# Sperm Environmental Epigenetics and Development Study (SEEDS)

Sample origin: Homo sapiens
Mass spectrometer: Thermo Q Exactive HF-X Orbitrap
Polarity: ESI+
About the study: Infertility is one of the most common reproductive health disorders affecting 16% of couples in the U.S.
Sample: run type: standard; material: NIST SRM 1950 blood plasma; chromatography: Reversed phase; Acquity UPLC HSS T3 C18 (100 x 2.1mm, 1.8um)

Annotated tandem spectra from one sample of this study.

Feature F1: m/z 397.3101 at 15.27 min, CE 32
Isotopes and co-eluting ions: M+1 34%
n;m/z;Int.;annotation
1;397.3119;100;precursor
2;159.1169;21;C12H15+
3;145.1015;15;C11H13+
4;81.0698;13;C6H9+
5;161.1327;11;C12H17+
6;147.1172;11;C11H15+
7;133.1015;10;C10H13+
8;213.1643;9;C16H21+ loss of C11H20O2
9;95.0853;9;C7H11+
10;105.0701;9;C8H9+
Identity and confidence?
The ion is C27H41O2+. Likely class: Steroids and steroid derivatives.

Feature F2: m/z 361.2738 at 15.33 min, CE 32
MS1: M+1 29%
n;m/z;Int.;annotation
1;361.2768;100;precursor
2;91.0544;82;C7H7+
3;67.0543;74;
4;119.0856;73;C9H11+
5;81.0699;73;C6H9+
6;93.0700;72;C7H9+
7;95.0856;70;C7H11+
8;79.0543;62;C6H7+
9;105.0700;61;C8H9+
10;133.1013;49;C10H13+
What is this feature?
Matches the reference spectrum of *OCC1CO1 with * = one 20:4 acyl chain: C23H36O3, ion [M+H]+.

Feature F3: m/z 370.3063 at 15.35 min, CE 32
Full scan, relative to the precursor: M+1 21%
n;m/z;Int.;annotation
1;132.0770;100;C4H10N3O2+
2;370.3029;47;precursor
3;90.0551;20;C3H8NO2+
4;311.2950;11;
5;114.0665;4;
6;256.2619;2;
Identity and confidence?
C20H40N3O3+; most likely C20H39N3O3 as [M+H]+. No structure assigned. Likely class: Carboxylic acids and derivatives.

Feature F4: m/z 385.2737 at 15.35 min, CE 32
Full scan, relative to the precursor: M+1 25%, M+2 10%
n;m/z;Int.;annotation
1;91.0544;100;C7H7+
2;93.0699;94;C7H9+
3;67.0544;85;C5H7+
4;79.0544;85;C6H7+
5;81.0700;67;C6H9+
6;119.0858;64;C9H11+
7;131.0864;61;C10H11+
8;105.0697;60;C8H9+
9;95.0858;56;C7H11+
10;353.1772;53;
Which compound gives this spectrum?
The ion is C25H37O3+.

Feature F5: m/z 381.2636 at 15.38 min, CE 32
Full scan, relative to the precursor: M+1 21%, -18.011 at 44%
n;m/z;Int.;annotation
1;363.2531;100;C22H35O4+ loss of H2O
2;345.2438;67;C22H33O3+ loss of 2 H2O
3;95.0858;52;C7H11+
4;81.0335;41;C5H5O+
5;81.0699;36;C6H9+
6;109.1011;32;C8H13+
7;121.1012;32;C9H13+
8;69.0700;25;C5H9+
9;109.0282;24;C6H5O2+
10;147.1181;24;
Which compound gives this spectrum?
The ion is C22H37O5+.

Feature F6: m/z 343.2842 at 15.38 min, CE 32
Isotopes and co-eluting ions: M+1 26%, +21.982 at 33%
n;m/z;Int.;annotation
1;329.2688;100;C19H37O4+ loss of CH2
2;95.0857;36;C7H11+
3;233.2271;36;C17H29+ loss of C3H10O4
4;251.2367;34;C17H31O+ loss of C3H8O3
5;284.2664;31;
6;81.0700;28;C6H9+
7;121.1014;25;C9H13+
8;109.1009;22;C8H13+
9;135.1167;22;C10H15+
10;279.2333;20;
Best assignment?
C20H39O4+; most likely C20H38O4 as [M+H]+. No structure assigned.
Candidates for C20H38O4 [M+H]+, with the chance of each: Dimethyl octadecanedioate, COC(=O)CCCCCCCCCCCCCCCCC(=O)OC (0.19) | other (0.81)

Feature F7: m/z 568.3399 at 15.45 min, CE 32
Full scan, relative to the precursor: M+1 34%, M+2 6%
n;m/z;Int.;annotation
1;184.0737;100;C5H15NO4P+
2;104.1071;77;C5H14NO+
3;86.0965;20;C5H12N+
4;568.3403;17;precursor
5;125.0000;11;C2H6O4P+
6;60.0811;5;C3H10N+
7;550.3329;5;
8;509.2596;2;
9;71.0732;1;
10;166.0646;1;
Identity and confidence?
[M+H]+ of LPC 22:6, C30H50NO7P (rule-based lipid annotation).

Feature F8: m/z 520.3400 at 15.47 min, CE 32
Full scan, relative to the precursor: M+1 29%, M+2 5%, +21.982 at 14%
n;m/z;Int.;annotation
1;184.0735;100;C5H15NO4P+
2;104.1071;70;C5H14NO+
3;520.3400;22;precursor
4;86.0965;16;C5H12N+
5;125.0000;8;C2H6O4P+
6;502.3259;7;
7;60.0810;4;C3H10N+
8;258.1111;1;
9;337.2747;1;
10;104.1308;1;
What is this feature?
[M+H]+ of LPC 18:2, C26H50NO7P (rule-based lipid annotation). The chain is known only by its carbons and double bonds.

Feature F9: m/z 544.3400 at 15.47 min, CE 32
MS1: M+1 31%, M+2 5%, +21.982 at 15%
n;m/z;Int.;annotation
1;184.0736;100;C5H15NO4P+
2;104.1071;75;C5H14NO+
3;544.3416;22;precursor
4;86.0965;18;C5H12N+
5;125.0000;10;C2H6O4P+
6;526.3303;5;C28H49NO6P+ loss of H2O
7;60.0810;5;C3H10N+
8;71.0730;2;
9;166.0636;1;
10;258.1111;1;
Identity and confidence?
lysophosphatidylcholine; LPC 20:4; C28H50NO7P; [M+H]+. Double-bond position and branching are not determined.

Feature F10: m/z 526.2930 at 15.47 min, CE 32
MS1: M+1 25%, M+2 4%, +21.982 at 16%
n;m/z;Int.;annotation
1;385.2736;100;C25H37O3+ loss of C2H8NO4P
2;86.0965;90;C5H12N+
3;62.0602;43;C2H8NO+
4;125.0000;32;C2H6O4P+
5;104.1070;31;C5H14NO+
6;184.0736;30;C5H15NO4P+
7;91.0543;28;C7H7+
8;181.0265;25;C5H10O5P+
9;93.0699;25;C7H9+
10;67.0543;23;C5H7+
Identity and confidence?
The ion is C27H45NO7P+. Likely class: Glycerophospholipids.

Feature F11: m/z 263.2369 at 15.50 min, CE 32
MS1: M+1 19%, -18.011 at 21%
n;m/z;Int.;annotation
1;263.2383;100;precursor
2;95.0856;39;C7H11+ loss of C11H20O
3;81.0700;37;C6H9+ loss of C12H22O
4;109.1013;27;C8H13+ loss of C10H18O
5;245.2264;24;C18H29+ loss of H2O
6;67.0544;24;C5H7+ loss of C13H24O
7;123.1168;18;C9H15+ loss of C9H16O
8;121.1015;12;C9H13+ loss of C9H18O
9;93.0697;11;C7H9+ loss of C11H22O
10;133.1014;10;C10H13+ loss of C8H18O
Identity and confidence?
The ion is C18H31O+.

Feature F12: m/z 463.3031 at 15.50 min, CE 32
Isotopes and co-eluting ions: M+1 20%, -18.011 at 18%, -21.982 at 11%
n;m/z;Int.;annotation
1;463.3040;100;precursor
2;337.1624;2;C16H26NaO6+ loss of C9H18
3;127.0367;2;C4H8NaO3+
4;377.1956;2;
5;171.0634;1;C6H12NaO4+
6;111.0420;1;C4H8NaO2+
7;199.0942;1;C8H16NaO4+
8;83.0104;1;C2H4NaO2+
What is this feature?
C25H44NaO6+; most likely C25H44O6 as [M+Na]+. No structure assigned.
Candidates for C25H44O6 [M+Na]+, with the chance of each: CCCCCCC(C)(C)c1ccc(OCCOCCOCCOCCOCCO)cc1 (0.23) | CCC(C)(C)CC(C)(C)c1ccc(OCCOCCOCCOCCOCCO)cc1 (in silico) (0.03) | other (0.74)

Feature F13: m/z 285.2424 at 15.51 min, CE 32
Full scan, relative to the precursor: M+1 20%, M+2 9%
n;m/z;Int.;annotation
1;285.2425;100;precursor
2;57.0702;20;C4H9+
3;71.0857;18;C5H11+
4;95.0857;14;C7H11+ loss of C10H22O3
5;85.1013;11;C6H13+
6;229.2162;9;C14H29O2+ loss of C3H4O
7;109.1015;8;C8H13+ loss of C9H20O3
8;57.0338;7;C3H5O+
9;81.0700;7;C6H9+
10;211.2057;7;C14H27O+ loss of C3H6O2
Best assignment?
The ion is C17H33O3+. Likely class: Glycerolipids.

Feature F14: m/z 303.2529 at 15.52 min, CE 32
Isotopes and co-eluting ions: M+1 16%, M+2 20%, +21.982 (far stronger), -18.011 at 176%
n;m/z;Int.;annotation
1;285.2425;100;C17H33O3+ loss of H2O
2;71.0856;67;C5H11+
3;57.0702;66;C4H9+
4;95.0856;63;C7H11+
5;211.2058;58;C14H27O+ loss of C3H8O3
6;85.1013;42;C6H13+
7;109.1014;34;C8H13+ loss of C9H22O4
8;81.0700;30;C6H9+
9;123.1168;18;C9H15+ loss of C8H20O4
10;111.1171;16;C8H15+ loss of C9H20O4
What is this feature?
C17H34O4, seen as [M+H]+: MG 14:0. Branching and the place of the chain on the backbone are not determined. (monoacylglycerol)

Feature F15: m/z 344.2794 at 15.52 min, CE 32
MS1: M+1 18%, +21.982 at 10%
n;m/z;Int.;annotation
1;106.0500;100;C3H8NO3+
2;60.0447;19;C2H6NO+
3;88.0396;15;C3H6NO2+
4;256.0027;11;
5;296.9534;7;
6;330.0392;6;
7;57.0702;6;C4H9+
8;255.2345;5;
9;71.0858;5;C5H11+
10;278.9417;4;
What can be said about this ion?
The ion is C19H38NO4+. Likely class: Carboxylic acids and derivatives.

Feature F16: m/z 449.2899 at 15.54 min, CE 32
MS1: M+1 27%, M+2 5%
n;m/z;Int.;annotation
1;449.2902;100;precursor
2;287.2366;53;C20H31O+ loss of C6H10O5
3;97.0286;44;C5H5O2+
4;269.2258;28;C20H29+ loss of C6H12O6
5;145.0494;25;C6H9O4+
6;69.0336;25;C4H5O+
7;85.0284;21;C4H5O2+
8;203.1802;20;C15H23+
9;305.2484;18;C20H33O2+ loss of C6H8O4
10;121.1011;17;C9H13+
What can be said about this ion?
The ion is C26H41O6+.

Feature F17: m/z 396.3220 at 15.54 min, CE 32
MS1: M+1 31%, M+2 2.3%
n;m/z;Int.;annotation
1;132.0768;100;C4H10N3O2+
2;396.3224;47;precursor
3;90.0551;22;C3H8NO2+
4;114.0666;3;
5;132.1131;1;
Annotation?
C22H42N3O3+; most likely C22H41N3O3 as [M+H]+. No structure assigned. Likely class: Carboxylic acids and derivatives.

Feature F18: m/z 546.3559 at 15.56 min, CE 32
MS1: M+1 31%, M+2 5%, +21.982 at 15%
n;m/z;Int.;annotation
1;184.0735;100;C5H15NO4P+
2;86.0965;9;C5H12N+
3;125.0000;6;C2H6O4P+
4;546.3553;2;precursor
5;104.1072;2;
6;60.0810;2;
What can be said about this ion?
The ion is C28H53NO7P+.

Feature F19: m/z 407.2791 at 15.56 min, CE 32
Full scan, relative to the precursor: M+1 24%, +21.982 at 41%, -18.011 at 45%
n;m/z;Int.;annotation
1;407.2800;100;precursor
2;389.2685;57;C24H37O4+ loss of H2O
3;371.2581;56;C24H35O3+ loss of 2 H2O
4;81.0700;38;C6H9+
5;95.0857;31;C7H11+
6;93.0701;24;C7H9+
7;105.0702;23;C8H9+
8;67.0544;22;C5H7+
9;109.1014;22;C8H13+
10;107.0853;20;C8H11+
What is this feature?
The ion is C24H39O5+. Likely class: Steroids and steroid derivatives.

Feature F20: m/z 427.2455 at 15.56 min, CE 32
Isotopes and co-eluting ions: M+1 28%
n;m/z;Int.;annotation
1;427.2453;100;precursor
2;167.1046;12;C8H16NaO2+
3;315.1203;11;C16H20NaO5+ loss of C8H16
4;301.1404;8;C16H22NaO4+ loss of C8H14O
5;189.0160;5;C8H6NaO4+
6;171.0048;2;
7;109.1014;1;C8H13+
8;81.0699;1;C6H9+
9;67.0541;1;C5H7+
10;104.9923;1;
What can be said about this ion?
C24H36NaO5+; most likely C24H36O5 as [M+Na]+. No structure assigned. Likely class: Benzene and substituted derivatives.
Candidates for C24H36O5 [M+Na]+, with the chance of each: CCCCC(CC)COC(=O)c1ccccc1C(=O)OCC(CC)CCC(C)=O (in silico) (0.08) | 2-O-octanoyl 1-O-octyl benzene-1,2-dicarboxylate, CCCCCCCCOC(=O)c1ccccc1C(=O)OC(=O)CCCCCCC (0.05) | other (0.87)
